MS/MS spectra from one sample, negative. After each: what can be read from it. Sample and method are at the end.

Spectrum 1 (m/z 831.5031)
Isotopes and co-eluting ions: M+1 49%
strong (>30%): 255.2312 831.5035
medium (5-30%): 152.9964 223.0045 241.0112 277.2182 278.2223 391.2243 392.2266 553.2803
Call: phosphatidylinositol; PI 16:0_18:3; C43H77O13P; [M-H]-. tR 3.6 min. Energy setting: 20.
Assigned peaks: 152.9964 C3H6O5P- | 241.0112 C6H10O8P- | 255.2312 C16H31O2- | 277.2182 C18H29O2- | 553.2803 C25H46O11P- | 831.5035 C43H76O13P- (precursor)

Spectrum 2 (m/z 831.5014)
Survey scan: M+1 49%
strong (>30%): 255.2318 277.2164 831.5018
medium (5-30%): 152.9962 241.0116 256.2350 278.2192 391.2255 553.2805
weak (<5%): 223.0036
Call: [M-H]- of PI 16:0_18:3, C43H77O13P (rule-based lipid annotation). tR 3.5 min. Energy setting: 20.
Assigned peaks: 152.9962 C3H6O5P- | 241.0116 C6H10O8P- | 255.2318 C16H31O2- | 277.2164 C18H29O2- | 553.2805 C25H46O11P- | 831.5018 C43H76O13P- (precursor)

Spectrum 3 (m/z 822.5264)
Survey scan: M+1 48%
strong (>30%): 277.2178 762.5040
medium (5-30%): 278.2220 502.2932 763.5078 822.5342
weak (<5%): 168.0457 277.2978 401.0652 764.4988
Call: Level 3: PC 18:3_18:3 | C44H76NO8P | [M+HCOO]-. tR 3.6 min. Energy setting: 20.
Assigned peaks: 277.2178 C18H29O2- | 502.2932 C25H45NO7P- | 762.5040 C43H73NO8P- (C2H4O2 lost) | 822.5342 C45H77NO10P- (precursor)

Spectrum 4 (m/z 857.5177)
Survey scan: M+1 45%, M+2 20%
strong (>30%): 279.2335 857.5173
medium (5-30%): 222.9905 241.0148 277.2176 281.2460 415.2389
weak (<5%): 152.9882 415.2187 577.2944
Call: Likely formula C45H79O13P ([M-H]-, ion C45H78O13P-). Likely class: Glycerophospholipids. Confidence 0.92. tR 3.6 min. Energy setting: 20.
Assigned peaks: 277.2176 C18H29O2- | 279.2335 C18H31O2- | 281.2460 C18H33O2- | 415.2389 C25H36O3P- | 577.2944 C24H50O13P- | 857.5173 C45H78O13P- (precursor)

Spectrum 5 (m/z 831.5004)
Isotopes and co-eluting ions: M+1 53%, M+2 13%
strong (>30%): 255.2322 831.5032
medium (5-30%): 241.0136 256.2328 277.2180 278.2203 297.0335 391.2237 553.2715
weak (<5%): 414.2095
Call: [M-H]- of PI 16:0_18:3, C43H77O13P (rule-based lipid annotation). tR 3.6 min. Energy setting: 20.
Assigned peaks: 255.2322 C16H31O2- | 277.2180 C18H29O2- | 391.2237 C19H36O6P- | 831.5032 C43H76O13P- (precursor)

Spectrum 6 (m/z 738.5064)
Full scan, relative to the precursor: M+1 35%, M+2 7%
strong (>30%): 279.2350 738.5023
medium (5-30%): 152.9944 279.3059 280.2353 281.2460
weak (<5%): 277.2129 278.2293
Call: Likely formula C41H74NO8P ([M-H]-, ion C41H73NO8P-). Likely class: Glycerophospholipids. Confidence 0.98. tR 3.5 min. Energy setting: 20.
Assigned peaks: 152.9944 C3H6O5P- | 279.2350 C18H31O2- | 279.3059 C20H39- | 281.2460 C18H33O2- | 738.5023 C41H73NO8P- (precursor)

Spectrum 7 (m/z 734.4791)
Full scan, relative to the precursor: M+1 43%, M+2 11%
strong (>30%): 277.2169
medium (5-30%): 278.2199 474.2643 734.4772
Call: Lipid: PE 18:3_18:3 (C41H70NO8P, [M-H]-). Double-bond positions are not determined. tR 3.6 min. Energy setting: 20.
Assigned peaks: 277.2169 C18H29O2- | 474.2643 C23H41NO7P- | 734.4772 C41H69NO8P- (precursor)

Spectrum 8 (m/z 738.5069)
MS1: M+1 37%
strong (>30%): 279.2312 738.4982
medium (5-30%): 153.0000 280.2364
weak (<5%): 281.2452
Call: Likely formula C41H74NO8P ([M-H]-, ion C41H73NO8P-). Likely class: Glycerophospholipids. Confidence 0.99. tR 3.5 min. Energy setting: 20.
Assigned peaks: 279.2312 C18H31O2-

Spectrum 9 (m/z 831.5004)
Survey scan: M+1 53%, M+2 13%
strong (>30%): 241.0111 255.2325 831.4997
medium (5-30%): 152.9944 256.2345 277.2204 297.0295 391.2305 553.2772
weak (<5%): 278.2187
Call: Head-group and chain ions give phosphatidylinositol: PI 16:0_18:3, C43H77O13P, [M-H]-. tR 3.6 min. Energy setting: 20.
Assigned peaks: 152.9944 C3H6O5P- | 241.0111 C6H10O8P- | 255.2325 C16H31O2- | 297.0295 C16H10O4P- | 553.2772 C25H46O11P- | 831.4997 C43H76O13P- (precursor)

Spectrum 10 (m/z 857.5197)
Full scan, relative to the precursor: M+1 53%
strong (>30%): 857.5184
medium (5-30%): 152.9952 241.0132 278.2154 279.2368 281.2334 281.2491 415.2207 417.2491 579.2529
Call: PI 36:4, C45H79O13P, [M-H]-; phosphatidylinositol by its class-specific fragments. tR 3.6 min. Energy setting: 20.
Assigned peaks: 152.9952 C3H6O5P- | 281.2491 C18H33O2- | 417.2491 C21H37O8- | 579.2529 C26H44O12P- | 857.5184 C45H78O13P- (precursor)

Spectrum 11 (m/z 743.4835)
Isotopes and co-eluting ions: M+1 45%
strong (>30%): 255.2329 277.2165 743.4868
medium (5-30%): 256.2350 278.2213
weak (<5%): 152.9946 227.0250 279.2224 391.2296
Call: Lipid: PG 16:0_18:3 (C40H73O10P, [M-H]-). Chain lengths come from the fragments; sn-positions and double-bond positions are open. tR 3.6 min. Energy setting: 20.
Assigned peaks: 255.2329 C16H31O2- | 277.2165 C18H29O2- | 743.4868 C40H72O10P- (precursor)

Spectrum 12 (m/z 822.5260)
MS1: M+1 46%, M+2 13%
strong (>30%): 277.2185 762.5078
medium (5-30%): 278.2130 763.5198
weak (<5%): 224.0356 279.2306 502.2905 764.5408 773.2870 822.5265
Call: [M+HCOO]- of PC 18:3_18:3, C44H76NO8P (rule-based lipid annotation). tR 3.6 min. Energy setting: 20.
Assigned peaks: 277.2185 C18H29O2- | 278.2130 C17H28NO2- | 762.5078 C43H73NO8P- (C2H4O2 lost) | 822.5265 C45H77NO10P- (precursor)

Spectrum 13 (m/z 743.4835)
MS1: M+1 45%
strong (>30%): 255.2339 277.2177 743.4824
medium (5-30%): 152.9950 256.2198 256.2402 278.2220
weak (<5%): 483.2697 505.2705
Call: [M-H]- of PG 16:0_18:3, C40H73O10P (rule-based lipid annotation). tR 3.6 min. Energy setting: 20.
Assigned peaks: 152.9950 C3H6O5P- | 255.2339 C16H31O2- | 277.2177 C18H29O2- | 743.4824 C40H72O10P- (precursor)

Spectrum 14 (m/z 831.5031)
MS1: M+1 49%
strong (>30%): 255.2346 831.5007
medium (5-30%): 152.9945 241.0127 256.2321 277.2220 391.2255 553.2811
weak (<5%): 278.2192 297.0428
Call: Likely formula C43H77O13P ([M-H]-, ion C43H76O13P-). Likely class: Glycerophospholipids. Confidence 0.99. tR 3.6 min. Energy setting: 20.
Assigned peaks: 152.9945 C3H6O5P- | 255.2346 C16H31O2- | 297.0428 C16H9O6- | 831.5007 C43H76O13P- (precursor)

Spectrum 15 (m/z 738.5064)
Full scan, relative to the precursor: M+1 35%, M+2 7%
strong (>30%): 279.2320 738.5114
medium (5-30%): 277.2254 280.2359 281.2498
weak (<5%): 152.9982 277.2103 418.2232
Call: Likely formula C41H74NO8P ([M-H]-, ion C41H73NO8P-). Likely class: Glycerophospholipids. Confidence 0.97. tR 3.5 min. Energy setting: 20.
Assigned peaks: 279.2320 C18H31O2- | 281.2498 C18H33O2- | 738.5114 C41H73NO8P- (precursor)

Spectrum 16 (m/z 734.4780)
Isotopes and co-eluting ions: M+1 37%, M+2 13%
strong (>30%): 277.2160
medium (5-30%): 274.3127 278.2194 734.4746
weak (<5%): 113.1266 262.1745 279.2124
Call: Likely formula C41H70NO8P ([M-H]-, ion C41H69NO8P-). Likely class: Glycerophospholipids. Confidence 0.95. tR 3.6 min. Energy setting: 20.
Assigned peaks: 277.2160 C18H29O2- | 734.4746 C41H69NO8P- (precursor)

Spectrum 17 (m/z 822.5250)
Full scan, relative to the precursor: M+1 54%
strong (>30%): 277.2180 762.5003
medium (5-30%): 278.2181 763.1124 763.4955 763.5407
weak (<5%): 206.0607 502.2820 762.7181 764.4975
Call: Lipid: PC 18:3_18:3 (C44H76NO8P, [M+HCOO]-). Double-bond positions are not determined. tR 3.6 min. Energy setting: 20.
Assigned peaks: 277.2180 C18H29O2- | 762.5003 C43H73NO8P- (C2H4O2 lost) | 763.4955 C43H72O9P- (C2H5NO lost)

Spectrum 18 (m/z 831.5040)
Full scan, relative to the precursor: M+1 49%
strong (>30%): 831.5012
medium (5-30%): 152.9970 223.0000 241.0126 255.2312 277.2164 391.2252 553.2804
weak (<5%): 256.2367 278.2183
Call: Head-group and chain ions give phosphatidylinositol: PI 16:0_18:3, C43H77O13P, [M-H]-. Double-bond positions are not determined. tR 3.5 min. Energy setting: 20.
Assigned peaks: 152.9970 C3H6O5P- | 223.0000 C6H8O7P- | 255.2312 C16H31O2- | 277.2164 C18H29O2- | 553.2804 C25H46O11P- | 831.5012 C43H76O13P- (precursor)

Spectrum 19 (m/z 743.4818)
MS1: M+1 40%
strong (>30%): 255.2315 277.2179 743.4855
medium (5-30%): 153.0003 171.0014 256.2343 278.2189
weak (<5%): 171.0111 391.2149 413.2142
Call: Likely formula C40H73O10P ([M-H]-, ion C40H72O10P-). Likely class: Glycerophospholipids. Confidence 0.96. tR 3.7 min. Energy setting: 20.
Assigned peaks: 255.2315 C16H31O2- | 277.2179 C18H29O2- | 743.4855 C40H72O10P- (precursor)

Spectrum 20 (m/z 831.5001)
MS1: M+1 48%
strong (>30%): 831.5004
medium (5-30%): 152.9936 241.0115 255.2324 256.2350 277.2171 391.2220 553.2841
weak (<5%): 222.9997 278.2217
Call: Lipid: PI 16:0_18:3 (C43H77O13P, [M-H]-). Chain lengths come from the fragments; sn-positions and double-bond positions are open. tR 3.5 min. Energy setting: 20.
Assigned peaks: 222.9997 C6H8O7P- | 241.0115 C6H10O8P- | 255.2324 C16H31O2- | 277.2171 C18H29O2- | 831.5004 C43H76O13P- (precursor)

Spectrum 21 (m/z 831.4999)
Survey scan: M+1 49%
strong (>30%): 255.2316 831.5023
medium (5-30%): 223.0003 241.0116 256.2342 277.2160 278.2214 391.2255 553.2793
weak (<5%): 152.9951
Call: Lipid: PI 16:0_18:3 (C43H77O13P, [M-H]-). Double-bond positions are not determined. tR 3.6 min. Energy setting: 20.
Assigned peaks: 152.9951 C3H6O5P- | 223.0003 C6H8O7P- | 241.0116 C6H10O8P- | 255.2316 C16H31O2- | 277.2160 C18H29O2- | 553.2793 C25H46O11P- | 831.5023 C43H76O13P- (precursor)

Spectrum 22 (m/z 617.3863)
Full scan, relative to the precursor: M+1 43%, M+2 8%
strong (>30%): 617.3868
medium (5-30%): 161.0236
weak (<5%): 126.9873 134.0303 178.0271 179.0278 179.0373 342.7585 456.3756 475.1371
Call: Composition C39H53O6-; not identified further. Likely class: Prenol lipids. Confidence 0.92. tR 2.6 min. Energy setting: 20.
Assigned peaks: 161.0236 C9H5O3- | 617.3868 C39H53O6- (precursor)

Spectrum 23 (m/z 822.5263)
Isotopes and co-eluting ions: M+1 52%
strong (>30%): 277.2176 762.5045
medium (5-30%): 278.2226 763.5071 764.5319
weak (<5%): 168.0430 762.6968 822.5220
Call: Lipid: PC 18:3_18:3 (C44H76NO8P, [M+HCOO]-). Chain lengths come from the fragments; sn-positions and double-bond positions are open. tR 3.6 min. Energy setting: 20.
Assigned peaks: 277.2176 C18H29O2- | 762.5045 C43H73NO8P- (C2H4O2 lost) | 822.5220 C45H77NO10P- (precursor)

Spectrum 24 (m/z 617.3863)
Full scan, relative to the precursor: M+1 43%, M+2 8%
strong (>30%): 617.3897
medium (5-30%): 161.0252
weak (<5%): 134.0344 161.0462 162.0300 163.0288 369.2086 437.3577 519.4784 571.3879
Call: Composition C39H53O6-; not identified further. Likely class: Prenol lipids. Confidence 0.99. tR 2.6 min. Energy setting: 20.
Assigned peaks: 161.0252 C9H5O3- | 161.0462 C6H9O5- | 369.2086 C23H29O4- | 617.3897 C39H53O6- (precursor)

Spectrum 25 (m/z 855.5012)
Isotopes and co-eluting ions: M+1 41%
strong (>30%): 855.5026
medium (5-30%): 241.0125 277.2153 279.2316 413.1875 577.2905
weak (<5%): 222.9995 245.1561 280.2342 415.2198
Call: phosphatidylinositol; PI 18:2_18:3; C45H77O13P; [M-H]-. Double-bond positions are not determined. tR 3.4 min. Energy setting: 20.
Assigned peaks: 222.9995 C6H8O7P- | 245.1561 C16H21O2- | 277.2153 C18H29O2- | 279.2316 C18H31O2- | 855.5026 C45H76O13P- (precursor)

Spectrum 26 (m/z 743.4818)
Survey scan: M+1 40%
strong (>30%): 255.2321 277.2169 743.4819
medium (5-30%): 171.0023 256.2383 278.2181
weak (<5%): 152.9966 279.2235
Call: Likely formula C40H73O10P ([M-H]-, ion C40H72O10P-). Likely class: Glycerophospholipids. Confidence 0.99. tR 3.7 min. Energy setting: 20.
Assigned peaks: 152.9966 C3H6O5P- | 255.2321 C16H31O2- | 277.2169 C18H29O2- | 743.4819 C40H72O10P- (precursor)

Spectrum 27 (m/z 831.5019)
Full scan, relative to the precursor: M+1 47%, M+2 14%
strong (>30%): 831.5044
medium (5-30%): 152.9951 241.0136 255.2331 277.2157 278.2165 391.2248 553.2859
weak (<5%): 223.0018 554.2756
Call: Level 3: PI 16:0_18:3 | C43H77O13P | [M-H]-. tR 3.6 min. Energy setting: 20.
Assigned peaks: 152.9951 C3H6O5P- | 255.2331 C16H31O2- | 277.2157 C18H29O2- | 831.5044 C43H76O13P- (precursor)

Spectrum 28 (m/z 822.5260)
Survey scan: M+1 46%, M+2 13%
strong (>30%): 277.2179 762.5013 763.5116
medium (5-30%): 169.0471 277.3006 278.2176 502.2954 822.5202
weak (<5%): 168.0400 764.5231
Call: phosphatidylcholine; PC 18:3_18:3; C44H76NO8P; [M+HCOO]-. Double-bond positions are not determined. tR 3.6 min. Energy setting: 20.
Assigned peaks: 277.2179 C18H29O2- | 502.2954 C25H45NO7P- | 762.5013 C43H73NO8P- (C2H4O2 lost) | 822.5202 C45H77NO10P- (precursor)

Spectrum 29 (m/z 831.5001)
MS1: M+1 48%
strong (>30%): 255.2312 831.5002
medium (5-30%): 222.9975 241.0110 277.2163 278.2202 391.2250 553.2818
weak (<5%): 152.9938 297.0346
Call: Head-group and chain ions give phosphatidylinositol: PI 16:0_18:3, C43H77O13P, [M-H]-. tR 3.5 min. Energy setting: 20.
Assigned peaks: 241.0110 C6H10O8P- | 255.2312 C16H31O2- | 277.2163 C18H29O2- | 831.5002 C43H76O13P- (precursor)

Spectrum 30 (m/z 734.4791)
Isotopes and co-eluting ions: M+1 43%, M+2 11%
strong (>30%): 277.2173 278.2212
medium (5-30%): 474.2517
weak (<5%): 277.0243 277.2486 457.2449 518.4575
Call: Likely formula C41H70NO8P ([M-H]-, ion C41H69NO8P-). Likely class: Glycerophospholipids. Confidence 0.94. tR 3.6 min. Energy setting: 20.
Assigned peaks: 277.2173 C18H29O2-

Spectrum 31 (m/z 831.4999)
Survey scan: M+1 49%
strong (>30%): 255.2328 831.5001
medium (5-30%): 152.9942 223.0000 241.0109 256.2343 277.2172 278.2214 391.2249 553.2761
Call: [M-H]- of PI 16:0_18:3, C43H77O13P (rule-based lipid annotation). Double-bond positions are not determined. tR 3.6 min. Energy setting: 20.
Assigned peaks: 223.0000 C6H8O7P- | 241.0109 C6H10O8P- | 255.2328 C16H31O2- | 277.2172 C18H29O2- | 553.2761 C25H46O11P- | 831.5001 C43H76O13P- (precursor)

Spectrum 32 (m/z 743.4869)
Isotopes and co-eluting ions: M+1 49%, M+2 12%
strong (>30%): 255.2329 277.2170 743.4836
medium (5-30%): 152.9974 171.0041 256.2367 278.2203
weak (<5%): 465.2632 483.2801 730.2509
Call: [M-H]- of PG 16:0_18:3, C40H73O10P (rule-based lipid annotation). Double-bond positions are not determined. tR 3.6 min. Energy setting: 20.
Assigned peaks: 255.2329 C16H31O2- | 277.2170 C18H29O2- | 743.4836 C40H72O10P- (precursor)

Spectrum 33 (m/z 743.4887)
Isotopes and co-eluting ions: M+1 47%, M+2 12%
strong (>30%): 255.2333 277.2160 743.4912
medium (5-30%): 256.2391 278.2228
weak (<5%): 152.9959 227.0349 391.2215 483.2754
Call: Head-group and chain ions give phosphatidylglycerol (or its isomer BMP): PG 16:0_18:3, C40H73O10P, [M-H]-. tR 3.7 min. Energy setting: 20.
Assigned peaks: 152.9959 C3H6O5P- | 255.2333 C16H31O2- | 277.2160 C18H29O2- | 743.4912 C40H72O10P- (precursor)

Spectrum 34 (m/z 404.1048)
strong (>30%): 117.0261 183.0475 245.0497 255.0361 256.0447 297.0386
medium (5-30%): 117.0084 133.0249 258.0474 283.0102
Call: Formula only (level 4): C20H18F3N3OS, [M-H]-. tR 0.3 min. Energy setting: 20.
Assigned peaks: 117.0261 C4H3F2N2- | 133.0249 C4H6FN2S-

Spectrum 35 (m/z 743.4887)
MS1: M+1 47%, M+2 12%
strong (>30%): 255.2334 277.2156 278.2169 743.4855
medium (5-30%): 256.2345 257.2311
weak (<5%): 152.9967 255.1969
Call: [M-H]- of PG 16:0_18:3, C40H73O10P (rule-based lipid annotation). Chain lengths come from the fragments; sn-positions and double-bond positions are open. tR 3.7 min. Energy setting: 20.
Assigned peaks: 152.9967 C3H6O5P- | 255.2334 C16H31O2- | 277.2156 C18H29O2- | 743.4855 C40H72O10P- (precursor)

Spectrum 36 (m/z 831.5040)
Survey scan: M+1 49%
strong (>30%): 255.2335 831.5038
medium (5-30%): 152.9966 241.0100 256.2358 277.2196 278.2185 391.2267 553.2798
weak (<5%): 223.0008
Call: Level 3: PI 16:0_18:3 | C43H77O13P | [M-H]-. tR 3.5 min. Energy setting: 20.
Assigned peaks: 152.9966 C3H6O5P- | 223.0008 C6H8O7P- | 241.0100 C6H10O8P- | 255.2335 C16H31O2- | 553.2798 C25H46O11P- | 831.5038 C43H76O13P- (precursor)

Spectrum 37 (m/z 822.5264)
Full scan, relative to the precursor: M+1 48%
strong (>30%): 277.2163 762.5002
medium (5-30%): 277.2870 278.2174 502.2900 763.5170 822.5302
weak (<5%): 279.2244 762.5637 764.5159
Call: Fragments are those of a phosphatidylcholine. Mass fits PC 18:3_18:3, C44H76NO8P, as [M+HCOO]-. Double-bond positions are not determined. tR 3.6 min. Energy setting: 20.
Assigned peaks: 277.2163 C18H29O2- | 762.5002 C43H73NO8P- (C2H4O2 lost) | 764.5159 C43H75NO8P- (C2H2O2 lost) | 822.5302 C45H77NO10P- (precursor)

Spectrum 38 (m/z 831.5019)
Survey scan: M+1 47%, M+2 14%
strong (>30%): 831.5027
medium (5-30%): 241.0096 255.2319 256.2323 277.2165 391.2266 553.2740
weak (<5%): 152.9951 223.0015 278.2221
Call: Head-group and chain ions give phosphatidylinositol: PI 16:0_18:3, C43H77O13P, [M-H]-. tR 3.6 min. Energy setting: 20.
Assigned peaks: 152.9951 C3H6O5P- | 241.0096 C6H10O8P- | 255.2319 C16H31O2- | 277.2165 C18H29O2- | 553.2740 C25H46O11P- | 831.5027 C43H76O13P- (precursor)

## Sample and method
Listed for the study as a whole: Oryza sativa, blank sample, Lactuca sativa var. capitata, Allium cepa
Instrument: Waters Xevo G2 Q-Tof
Sample metadata: tissue: fruit; organism: Fragaria x ananassa
Data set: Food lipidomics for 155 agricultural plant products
